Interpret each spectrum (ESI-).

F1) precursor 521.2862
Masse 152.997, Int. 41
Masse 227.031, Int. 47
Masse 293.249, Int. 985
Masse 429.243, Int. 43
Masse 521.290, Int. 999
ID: Level 3: LPG 19:2 | C25H47O9P | [M-H]-. Double-bond position and branching are not determined. Retention time: 2.6 min. Collision energy 30.
Annotated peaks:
152.997 = C3H6O5P-
227.031 = C6H12O7P-
293.249 = C19H33O2-
429.243 = C22H38O6P- (C3H8O3 lost)
521.290 = precursor

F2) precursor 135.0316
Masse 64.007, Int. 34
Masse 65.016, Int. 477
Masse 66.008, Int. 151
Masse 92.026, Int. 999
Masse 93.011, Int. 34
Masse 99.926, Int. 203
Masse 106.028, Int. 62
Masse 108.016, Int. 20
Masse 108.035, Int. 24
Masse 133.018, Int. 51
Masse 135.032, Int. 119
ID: Ion formula C5H3N4O-; adduct and structure open. Estimated probability 1.00. Retention time: 2.7 min. Collision energy 30.
Annotated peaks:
65.016 = C3HN2- (C2H2N2O lost)
92.026 = C4H2N3- (HNCO lost)
135.032 = precursor

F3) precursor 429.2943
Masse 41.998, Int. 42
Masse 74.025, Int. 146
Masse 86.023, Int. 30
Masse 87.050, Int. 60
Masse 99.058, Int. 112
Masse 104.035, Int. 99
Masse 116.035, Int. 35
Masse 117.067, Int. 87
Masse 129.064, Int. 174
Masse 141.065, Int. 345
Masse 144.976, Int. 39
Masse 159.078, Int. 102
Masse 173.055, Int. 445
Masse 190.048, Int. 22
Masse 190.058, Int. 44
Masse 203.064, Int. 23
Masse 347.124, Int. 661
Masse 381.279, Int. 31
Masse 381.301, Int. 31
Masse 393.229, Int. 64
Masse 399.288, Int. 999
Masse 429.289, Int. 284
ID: Likely formula C22H42N2O6 ([M-H]-, ion C22H41N2O6-). Class: Carboxylic acids and derivatives. Estimated probability 0.94. Retention time: 2.9 min. Collision energy 30.
Annotated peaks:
41.998 = CNO-
74.025 = C2H4NO2-
104.035 = C3H6NO3-
117.067 = C4H9N2O2-
159.078 = C6H11N2O3-
173.055 = C6H9N2O4-
399.288 = C21H39N2O5- (CH2O lost)
Ranked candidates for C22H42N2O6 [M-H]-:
N-3-hydroxy-13-methyl-hexadecanoyl glycyl-serine, CC(C)CCCCCCCCCCCC(O)CC(=O)NCC(=O)NC(CO)C(=O)O (0.24)
CCCCCCCCCCCCCCC(O)CC(=O)NCC(=O)NC(CO)C(=O)O (in silico) (0.08)
other (0.68)

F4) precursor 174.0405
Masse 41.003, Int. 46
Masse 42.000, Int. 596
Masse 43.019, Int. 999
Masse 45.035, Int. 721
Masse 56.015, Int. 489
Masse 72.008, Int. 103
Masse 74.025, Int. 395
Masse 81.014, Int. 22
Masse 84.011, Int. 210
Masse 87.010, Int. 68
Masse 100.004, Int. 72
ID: Likely formula C6H9NO5 ([M-H]-, ion C6H8NO5-). Estimated probability 0.99. Retention time: 3.0 min. Collision energy 30.
Annotated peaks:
41.003 = C2HO-
42.000 = CNO-
43.019 = C2H3O-
45.035 = C2H5O-
56.015 = C2H2NO-
72.008 = C2H2NO2-
74.025 = C2H4NO2-
87.010 = C3H3O3- (C3H5NO2 lost)
100.004 = C3H2NO3- (C3H6O2 lost)
Ranked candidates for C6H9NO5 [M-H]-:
2-[(2-ethoxy-2-oxoacetyl)amino]acetic acid, CCOC(=O)C(=O)NCC(=O)O (0.37)
1-O-ethyl 2-O-[(2E)-2-hydroxyiminoethyl], CCOC(=O)C(=O)OCC=NO (0.05)
2-[(2-ethoxy-2-oxoethyl)amino]-2-oxoacetic acid, CCOC(=O)CNC(=O)C(=O)O (0.03)
other (0.55)

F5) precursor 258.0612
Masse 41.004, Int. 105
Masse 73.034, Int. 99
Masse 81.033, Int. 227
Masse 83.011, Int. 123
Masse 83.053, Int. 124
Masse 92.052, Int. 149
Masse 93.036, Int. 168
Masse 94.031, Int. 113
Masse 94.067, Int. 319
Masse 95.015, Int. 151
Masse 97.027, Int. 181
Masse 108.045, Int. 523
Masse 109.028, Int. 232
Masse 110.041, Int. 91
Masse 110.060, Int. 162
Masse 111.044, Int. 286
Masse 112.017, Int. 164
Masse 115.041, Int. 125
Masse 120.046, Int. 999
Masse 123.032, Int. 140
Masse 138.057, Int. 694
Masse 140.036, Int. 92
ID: Likely formula C10H13NO7 ([M-H]-, ion C10H12NO7-). Estimated probability 0.93. Retention time: 3.0 min. Collision energy 30.
Annotated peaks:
41.004 = C2HO-
81.033 = C5H5O-
94.031 = C5H4NO-
94.067 = C6H8N-
108.045 = C6H6NO-
110.060 = C6H8NO-
111.044 = C6H7O2-
115.041 = C5H7O3-
120.046 = C7H6NO-
138.057 = C7H8NO2-
140.036 = C6H6NO3-

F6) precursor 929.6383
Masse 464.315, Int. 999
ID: Ion formula C46H95N2O12P2-; adduct and structure open. Class: Glycerophospholipids. This ion alone may not settle the call. Estimated probability 0.98. Retention time: 3.0 min. Collision energy 30.

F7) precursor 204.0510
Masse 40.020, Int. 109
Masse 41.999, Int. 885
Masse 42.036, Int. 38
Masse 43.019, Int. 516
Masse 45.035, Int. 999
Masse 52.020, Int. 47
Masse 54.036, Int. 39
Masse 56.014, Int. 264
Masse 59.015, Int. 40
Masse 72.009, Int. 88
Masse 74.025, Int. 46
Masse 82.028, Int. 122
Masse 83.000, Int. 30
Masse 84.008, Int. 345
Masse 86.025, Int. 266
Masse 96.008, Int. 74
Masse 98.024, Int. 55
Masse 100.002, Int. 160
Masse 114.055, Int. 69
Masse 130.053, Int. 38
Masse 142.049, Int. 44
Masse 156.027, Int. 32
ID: Likely formula C7H11NO6 ([M-H]-, ion C7H10NO6-). Estimated probability 0.98. Retention time: 3.0 min. Collision energy 30.
Annotated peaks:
40.020 = C2H2N-
41.999 = CNO-
43.019 = C2H3O-
45.035 = C2H5O-
52.020 = C3H2N-
56.014 = C2H2NO-
72.009 = C2H2NO2-
74.025 = C2H4NO2-
82.028 = C4H4NO-
84.008 = C3H2NO2-
86.025 = C3H4NO2-
96.008 = C4H2NO2-
98.024 = C4H4NO2-
114.055 = C5H8NO2- (C2H2O4 lost)
Ranked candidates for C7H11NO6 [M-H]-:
2-[(2-ethoxy-2-oxoacetyl)amino]-3-hydroxypropanoic acid, CCOC(=O)C(=O)NC(CO)C(=O)O (0.40)
other (0.60)

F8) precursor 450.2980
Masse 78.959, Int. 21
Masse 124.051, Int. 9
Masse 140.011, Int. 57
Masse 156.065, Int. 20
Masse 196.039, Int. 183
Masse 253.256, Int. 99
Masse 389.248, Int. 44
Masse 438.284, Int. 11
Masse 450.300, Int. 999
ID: Ion formula C22H45NO6P-; adduct and structure open. Class: Glycerophospholipids. Estimated probability 1.00. Retention time: 3.0 min. Collision energy 30.
Annotated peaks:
78.959 = O3P-
140.011 = C2H7NO4P-
156.065 = C7H10NO3-
253.256 = C17H33O-
389.248 = C20H38O5P- (C2H7NO lost)
450.300 = precursor

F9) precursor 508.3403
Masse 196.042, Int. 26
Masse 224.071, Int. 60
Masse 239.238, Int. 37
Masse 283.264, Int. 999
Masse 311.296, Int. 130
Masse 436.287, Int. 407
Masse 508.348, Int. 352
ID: Lipid: LPE 20:0 (C25H52NO7P, [M-H]-). The spectrum gives chain length, not branching or attachment site. Retention time: 3.1 min. Collision energy 30.
Annotated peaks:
283.264 = C18H35O2-
311.296 = C20H39O2-
436.287 = C21H43NO6P- (C4H8O lost)

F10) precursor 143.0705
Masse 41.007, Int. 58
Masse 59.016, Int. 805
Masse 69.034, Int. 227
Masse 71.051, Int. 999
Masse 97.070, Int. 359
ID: Ion formula C7H11O3-; adduct and structure open. Estimated probability 0.95. Retention time: 3.1 min. Collision energy 30.
Annotated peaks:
69.034 = C4H5O- (C3H6O2 lost)
71.051 = C4H7O- (C3H4O2 lost)

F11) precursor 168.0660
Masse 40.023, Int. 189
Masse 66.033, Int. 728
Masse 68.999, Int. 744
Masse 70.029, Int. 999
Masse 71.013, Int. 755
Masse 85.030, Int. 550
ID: Tentative composition C8H10NO3-. Estimated probability 0.73. Retention time: 3.2 min. Collision energy 30.
Annotated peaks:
66.033 = C4H4N-
68.999 = C3HO2- (C5H9NO lost)
70.029 = C3H4NO- (C5H6O2 lost)
71.013 = C3H3O2- (C5H7NO lost)
85.030 = C4H5O2- (C4H5NO lost)

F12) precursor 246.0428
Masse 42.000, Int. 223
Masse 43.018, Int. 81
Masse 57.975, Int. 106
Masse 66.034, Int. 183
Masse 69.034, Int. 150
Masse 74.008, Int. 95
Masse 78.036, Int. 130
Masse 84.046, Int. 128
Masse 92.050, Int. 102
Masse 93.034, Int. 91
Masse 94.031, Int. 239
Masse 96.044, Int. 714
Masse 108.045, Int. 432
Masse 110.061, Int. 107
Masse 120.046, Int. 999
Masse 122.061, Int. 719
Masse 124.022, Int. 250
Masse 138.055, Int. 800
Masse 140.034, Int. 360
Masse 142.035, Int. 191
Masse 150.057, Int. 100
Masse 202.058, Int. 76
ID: Likely formula C9H13NO5S ([M-H]-, ion C9H12NO5S-). Estimated probability 0.98. Retention time: 3.2 min. Collision energy 30.
Annotated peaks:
43.018 = C2H3O-
57.975 = CNS-
66.034 = C4H4N-
69.034 = C4H5O-
74.008 = C2H4NS-
78.036 = C5H4N-
84.046 = C4H6NO-
92.050 = C6H6N-
93.034 = C6H5O-
94.031 = C5H4NO-
108.045 = C6H6NO-
110.061 = C6H8NO-
120.046 = C7H6NO-
122.061 = C7H8NO-
124.022 = C6H6NS-
138.055 = C7H8NO2-
140.034 = C6H6NO3-
150.057 = C8H8NO2- (CH4O3S lost)

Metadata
Mass spectrometer: ABI Sciex 6600 TripleTOF
Method: HILIC, negative mode
Run type: pooled QC
This injection: material: Holobiont; sample source: holobiont; chromatography: HILIC; ACQUITY UPLC BEH Amide (100 x 2.1mm,1.7um)
Title: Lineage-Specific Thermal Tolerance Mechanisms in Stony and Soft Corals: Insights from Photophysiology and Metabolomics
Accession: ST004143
